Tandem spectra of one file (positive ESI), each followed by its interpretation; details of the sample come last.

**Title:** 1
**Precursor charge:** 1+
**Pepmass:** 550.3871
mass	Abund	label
104.107	47	C5H14NO+
184.074	100	C5H15NO4P+
532.377	12	C28H55NO6P+ (loss of H2O)
550.388	24	C28H57NO7P+ precursor
ID: Fragments are those of a lysophosphatidylcholine. Mass fits LPC 20:1, C28H56NO7P, as [M+H]+. Eluted at 9.3 min.

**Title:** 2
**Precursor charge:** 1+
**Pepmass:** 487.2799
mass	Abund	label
146.982	22	C2H5NaO4P+
341.306	15	C21H41O3+
443.254	3	C21H41NaO6P+ (loss of C2H4O)
487.280	100	C23H45NaO7P+ precursor
ID: C23H45NaO7P+; most likely C23H45O7P as [M+Na]+. No structure assigned. Class: Glycerophospholipids. Eluted at 9.2 min.
Chance of each structure for C23H45O7P [M+Na]+: CCCCCCCCCCCCCCCCCC(=O)OCC(O)COP1(=O)OCCO1 (in silico) 19% | none of these 81%

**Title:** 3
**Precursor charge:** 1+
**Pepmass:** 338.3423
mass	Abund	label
95.085	10
97.101	16	C7H13+
109.101	10	C8H13+
111.117	12	C8H15+
114.091	11	C6H12NO+
121.101	8	C9H13+
128.107	9	C7H14NO+
135.117	12	C10H15+
142.123	7	C8H16NO+
149.133	12	C11H17+
163.148	8	C12H19+
303.305	35	C22H39+ (loss of H2O + NH3)
321.316	34	C22H41O+ (loss of NH3)
338.342	100	C22H44NO+ precursor
ID: [M+H]+ of FA 22:1 amide, C22H43NO; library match, given at the level the spectrum supports. Double-bond position and branching are not determined. Compound class: fatty acid amide. Eluted at 14.1 min.

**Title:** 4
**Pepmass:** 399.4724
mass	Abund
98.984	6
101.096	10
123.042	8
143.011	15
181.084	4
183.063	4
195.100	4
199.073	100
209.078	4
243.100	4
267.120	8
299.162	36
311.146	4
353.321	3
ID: Unknown. Eluted at 11.3 min.

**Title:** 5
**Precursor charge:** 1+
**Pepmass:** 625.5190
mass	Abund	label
91.054	23	C7H7+
93.070	17	C7H9+
95.085	37	C7H11+
105.070	16	C8H9+
107.086	14	C8H11+
109.101	25	C8H13+
119.086	24	C9H11+
121.101	22	C9H13+
133.101	21	C10H13+
135.117	19	C10H15+
203.180	19	C15H23+
265.253	16	C18H33O+
339.290	100	C21H39O3+
625.519	44	C41H69O4+ precursor
ID: C41H69O4+; most likely C41H70O5 as [M+H-H2O]+. No structure assigned. Class: Glycerolipids. Eluted at 15.4 min.

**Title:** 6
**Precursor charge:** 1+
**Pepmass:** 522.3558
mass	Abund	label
104.107	45	C5H14NO+
184.074	100	C5H15NO4P+
258.111	3
339.290	3
504.346	12	C26H51NO6P+ (loss of H2O)
522.356	25	C26H53NO7P+ precursor
ID: lysophosphatidylcholine; LPC 18:1; C26H52NO7P; [M+H]+. Eluted at 7.8 min.

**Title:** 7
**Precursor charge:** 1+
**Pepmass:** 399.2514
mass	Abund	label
98.984	7	H4O4P+
101.096	12	C6H13O+
123.042	4
125.000	5	C2H6O4P+
143.011	16	C2H8O5P+
199.073	100	C6H16O5P+
243.100	4	C8H20O6P+
267.121	5
299.162	29	C12H28O6P+
353.321	5
381.316	5
ID: Formula C18H39O7P, ion [M+H]+. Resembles Tri(butoxyethyl)phosphate (O(CCCC)CCOP(=O)(OCCOCCCC)OCCOCCCC) but not peak for peak; possibly an isomer. Belongs to Organic phosphoric acids and derivatives. Eluted at 10.9 min.

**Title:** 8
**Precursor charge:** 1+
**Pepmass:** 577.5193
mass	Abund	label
95.085	32	C7H11+
97.101	17	C7H13+
109.101	24	C8H13+
111.117	9	C8H15+
121.101	15	C9H13+
123.117	12	C9H15+
135.117	16	C10H15+
137.133	8	C10H17+
149.133	8	C11H17+
237.222	6	C16H29O+
239.237	8	C16H31O+
247.242	5	C18H31+
265.253	13	C18H33O+
577.520	100	C37H69O4+ precursor
ID: The ion is C37H69O4+. Class: Glycerolipids. Eluted at 16.9 min.

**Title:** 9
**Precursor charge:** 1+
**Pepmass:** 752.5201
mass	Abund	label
146.982	92	C2H5NaO4P+
184.074	5
465.239	6	C23H39NaO6P+
547.473	49	C35H63O4+
569.455	100
693.448	30	C37H67NaO8P+ (loss of C3H9N)
752.521	10	C40H76NNaO8P+ precursor
ID: C40H76NNaO8P+; most likely C40H76NO8P as [M+Na]+. No structure assigned. Class: Glycerophospholipids. Eluted at 16.9 min.

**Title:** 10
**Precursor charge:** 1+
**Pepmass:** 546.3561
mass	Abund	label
104.107	45	C5H14NO+
184.074	100	C5H15NO4P+
528.346	11	C28H51NO6P+ (loss of H2O)
546.357	21	C28H53NO7P+ precursor
ID: LPC 20:3, C28H52NO7P, [M+H]+; lysophosphatidylcholine by its class-specific fragments. Eluted at 7.2 min.

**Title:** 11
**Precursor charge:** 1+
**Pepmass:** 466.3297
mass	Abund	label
155.011	4	C3H8O5P+
294.316	100	C20H40N+
312.327	40	C20H42NO+
392.293	12	C20H43NO4P+ (loss of C3H6O2)
448.319	20	C23H47NO5P+ (loss of H2O)
466.329	22	C23H49NO6P+ precursor
ID: C23H49NO6P+; most likely C23H48NO6P as [M+H]+. No structure assigned. Class: Glycerophospholipids. Eluted at 10.3 min.

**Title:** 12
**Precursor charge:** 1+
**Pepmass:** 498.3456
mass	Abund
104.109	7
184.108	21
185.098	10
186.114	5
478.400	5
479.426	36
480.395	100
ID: No annotation. Eluted at 7.7 min.

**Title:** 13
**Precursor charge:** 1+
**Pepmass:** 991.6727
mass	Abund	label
104.107	52	C5H14NO+
184.074	87	C5H15NO4P+
185.077	4
478.330	16
479.333	4
496.341	100
497.344	25
ID: The ion is C48H101N2O14P2+. Class: Glycerophospholipids. Eluted at 7.5 min.

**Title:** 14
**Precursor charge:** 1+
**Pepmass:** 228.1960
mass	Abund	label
95.085	34	C7H11+
97.101	17	C7H13+
109.101	37	C8H13+
111.081	8	C7H11O+
119.086	10	C9H11+
133.101	13	C10H13+ (loss of C3H13NO2)
137.096	9
147.117	8	C11H15+ (loss of C2H11NO2)
151.148	15	C11H19+ (loss of C2H7NO2)
175.148	100	C13H19+ (loss of 2 H2O + NH3)
193.159	70	C13H21O+ (loss of H2O + NH3)
210.186	58	C13H24NO+ (loss of H2O)
211.170	39	C13H23O2+ (loss of NH3)
228.196	92	C13H26NO2+ precursor
ID: The ion is C13H26NO2+. Class: Fatty Acyls. Eluted at 9.9 min.

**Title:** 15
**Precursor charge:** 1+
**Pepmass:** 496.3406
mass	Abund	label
104.107	47	C5H14NO+
184.074	100	C5H15NO4P+
258.111	3
313.275	4
478.330	13	C24H49NO6P+ (loss of H2O)
496.341	29	C24H51NO7P+ precursor
ID: lysophosphatidylcholine; LPC 16:0; C24H50NO7P; [M+H]+. The spectrum gives chain length, not branching or attachment site. Eluted at 7.5 min.

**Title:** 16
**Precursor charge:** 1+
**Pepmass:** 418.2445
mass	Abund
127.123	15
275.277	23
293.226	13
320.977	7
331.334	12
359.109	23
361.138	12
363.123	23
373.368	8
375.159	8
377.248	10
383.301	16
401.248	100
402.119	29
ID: Not annotated. Eluted at 12.6 min.

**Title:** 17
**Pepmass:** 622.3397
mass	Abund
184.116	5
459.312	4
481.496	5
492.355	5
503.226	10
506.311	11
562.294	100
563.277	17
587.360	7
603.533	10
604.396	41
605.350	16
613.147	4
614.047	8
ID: Unknown. Eluted at 9.3 min.

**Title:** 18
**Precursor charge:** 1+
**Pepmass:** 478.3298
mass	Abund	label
125.000	3	C2H6O4P+
163.016	6	C5H8O4P+
181.027	2	C5H10O5P+
184.074	1	C5H15NO4P+
239.238	1
283.264	1	C18H35O2+
419.258	19	C21H40O6P+ (loss of C3H9N)
420.261	4
478.331	100	C24H49NO6P+ precursor
ID: The ion is C24H49NO6P+. Class: Glycerophospholipids. Eluted at 7.5 min.

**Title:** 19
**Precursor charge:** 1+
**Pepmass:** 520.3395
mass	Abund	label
104.107	46	C5H14NO+
184.074	100	C5H15NO4P+
502.330	11	C26H49NO6P+ (loss of H2O)
520.341	22	C26H51NO7P+ precursor
ID: [M+H]+ of LPC 18:2, C26H50NO7P (rule-based lipid annotation). The chain is known only by its carbons and double bonds. Eluted at 6.9 min.

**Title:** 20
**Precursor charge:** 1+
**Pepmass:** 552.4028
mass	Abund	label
104.107	46	C5H14NO+
184.074	100	C5H15NO4P+
258.111	3
534.393	12	C28H57NO6P+ (loss of H2O)
552.403	26	C28H59NO7P+ precursor
ID: Level 3: LPC 20:0 | C28H58NO7P | [M+H]+. Eluted at 11.2 min.

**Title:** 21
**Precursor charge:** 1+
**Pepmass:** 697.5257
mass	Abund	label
146.982	16	C2H5NaO4P+
474.467	3
514.460	100	C32H61NNaO2+
515.463	4
638.453	37	C34H66NNaO6P+ (loss of C3H9N)
ID: Lipid SM 32:1;O2 (C37H75N2O6P, [M+Na]+); chains and positions are not fixed. Eluted at 16.0 min.

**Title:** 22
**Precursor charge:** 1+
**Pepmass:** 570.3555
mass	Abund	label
104.107	46	C5H14NO+
184.074	100	C5H15NO4P+
552.346	9	C30H51NO6P+ (loss of H2O)
570.357	16	C30H53NO7P+ precursor
ID: lysophosphatidylcholine; LPC 22:5; C30H52NO7P; [M+H]+. Double-bond position and branching are not determined. Eluted at 7.0 min.

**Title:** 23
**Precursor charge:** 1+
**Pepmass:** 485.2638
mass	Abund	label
146.982	21	C2H5NaO4P+
176.992	1
339.290	15	C21H39O3+
361.272	1	C21H38NaO3+
441.238	3	C21H39NaO6P+ (loss of C2H4O)
485.264	100	C23H43NaO7P+ precursor
ID: C23H43NaO7P+; most likely C23H43O7P as [M+Na]+. No structure assigned. Class: Glycerophospholipids. Eluted at 7.9 min.
Chance of each structure for C23H43O7P [M+Na]+: CCCCCCCCC=CCCCCCCCC(=O)OCC(O)COP1(=O)OCCO1 (in silico) 17% | C=COP(=O)(O)OCC(O)COC(=O)CCCCCCCC=CCCCCCCCC (in silico) 3% | none of these 80%

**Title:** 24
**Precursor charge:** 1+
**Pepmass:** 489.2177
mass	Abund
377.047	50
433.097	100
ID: No annotation. Eluted at 7.5 min.

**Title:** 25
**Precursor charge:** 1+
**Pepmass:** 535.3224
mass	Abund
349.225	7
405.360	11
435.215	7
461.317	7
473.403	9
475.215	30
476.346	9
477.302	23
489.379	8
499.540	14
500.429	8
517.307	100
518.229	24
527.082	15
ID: Unknown. Eluted at 12.9 min.

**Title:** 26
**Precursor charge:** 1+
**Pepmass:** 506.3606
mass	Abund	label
125.000	2	C2H6O4P+
163.016	4	C5H8O4P+
181.027	2	C5H10O5P+
184.074	1	C5H15NO4P+
311.295	1
447.288	16	C23H44O6P+ (loss of C3H9N)
448.292	3
506.361	100	C26H53NO6P+ precursor
ID: Lipid LPC O-18:2 (C26H52NO6P, [M+H]+), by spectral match. (ether lysophosphatidylcholine). Eluted at 9.1 min.

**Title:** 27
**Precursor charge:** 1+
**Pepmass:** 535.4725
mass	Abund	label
95.085	12	C7H11+
97.101	8	C7H13+
109.101	13	C8H13+
111.117	4	C8H15+
121.101	9	C9H13+
123.117	6	C9H15+
135.117	7	C10H15+
137.133	2	C10H17+
149.133	3	C11H17+
191.180	6	C14H23+
209.190	13	C14H25O+
253.253	8	C17H33O+
476.872	3
535.472	100	C34H63O4+ precursor
ID: The ion is C34H63O4+. Class: Glycerolipids. Eluted at 13.7 min.

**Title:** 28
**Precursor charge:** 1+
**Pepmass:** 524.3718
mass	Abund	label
104.107	48	C5H14NO+
184.074	100	C5H15NO4P+
258.111	4
341.306	4
506.362	13	C26H53NO6P+ (loss of H2O)
524.373	28	C26H55NO7P+ precursor
ID: lysophosphatidylcholine; LPC 18:0; C26H54NO7P; [M+H]+. Eluted at 9.1 min.

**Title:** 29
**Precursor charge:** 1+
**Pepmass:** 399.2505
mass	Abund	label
98.984	5	H4O4P+
101.096	11	C6H13O+
123.042	4
125.000	4	C2H6O4P+
143.011	15	C2H8O5P+
199.073	100	C6H16O5P+
243.100	4	C8H20O6P+
267.121	5
299.162	29	C12H28O6P+
353.320	5
381.315	6
ID: C18H39O7P, [M+H]+: Tri(butoxyethyl)phosphate or an isomer (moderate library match). CCCCOCCOP(=O)(OCCOCCCC)OCCOCCCC. Belongs to Organic acids and derivatives / Organic phosphoric acids and derivatives. Eluted at 10.2 min.

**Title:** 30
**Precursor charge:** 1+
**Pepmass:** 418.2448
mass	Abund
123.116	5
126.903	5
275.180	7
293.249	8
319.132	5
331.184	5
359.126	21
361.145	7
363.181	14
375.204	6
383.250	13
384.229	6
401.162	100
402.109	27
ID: Not annotated. Eluted at 10.5 min.

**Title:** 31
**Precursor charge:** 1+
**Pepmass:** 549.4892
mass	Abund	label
95.085	31	C7H11+
97.101	15	C7H13+
109.101	23	C8H13+
111.117	8	C8H15+
121.101	17	C9H13+
123.117	18	C9H15+
135.117	18	C10H15+
137.133	9	C10H17+
149.133	8	C11H17+
219.211	8	C16H27+
237.222	21	C16H29O+
239.237	13	C16H31O+
377.398	6
549.488	100	C35H65O4+ precursor
ID: C35H65O4+; most likely C35H66O5 as [M+H-H2O]+. No structure assigned. Class: Glycerolipids. Eluted at 14.8 min.

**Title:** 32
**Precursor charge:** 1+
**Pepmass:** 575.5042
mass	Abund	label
93.070	6	C7H9+
95.085	42	C7H11+
97.101	9	C7H13+
107.086	7	C8H11+
109.101	29	C8H13+
121.101	10	C9H13+
123.117	22	C9H15+
133.101	7	C10H13+
135.117	7	C10H15+
137.133	10	C10H17+
175.149	6	C13H19+
239.238	11	C16H31O+
263.237	14	C18H31O+
575.504	100	C37H67O4+ precursor
ID: The ion is C37H67O4+. Class: Glycerolipids. Eluted at 15.2 min.

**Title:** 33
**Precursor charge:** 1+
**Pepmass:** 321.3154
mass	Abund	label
95.085	9	C7H11+
97.101	12	C7H13+
109.101	8	C8H13+
111.117	9	C8H15+
121.101	5	C9H13+
123.117	6	C9H15+
125.132	3	C9H17+
135.117	6	C10H15+
137.133	3	C10H17+
149.133	5	C11H17+
151.148	2	C11H19+
163.148	3	C12H19+
303.305	21	C22H39+ (loss of H2O)
321.315	100	C22H41O+ precursor
ID: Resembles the [M+H-H2O]+ spectrum of Lactobacillic acid (CCCCCCC1CC1CCCCCCCCCC(=O)O, m/z 279.2682); the precursor differs by +C3H6. (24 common, 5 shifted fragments) Ion formula C22H41O+. Eluted at 14.1 min.

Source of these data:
Instrument: LTQ Velos ETD
Sample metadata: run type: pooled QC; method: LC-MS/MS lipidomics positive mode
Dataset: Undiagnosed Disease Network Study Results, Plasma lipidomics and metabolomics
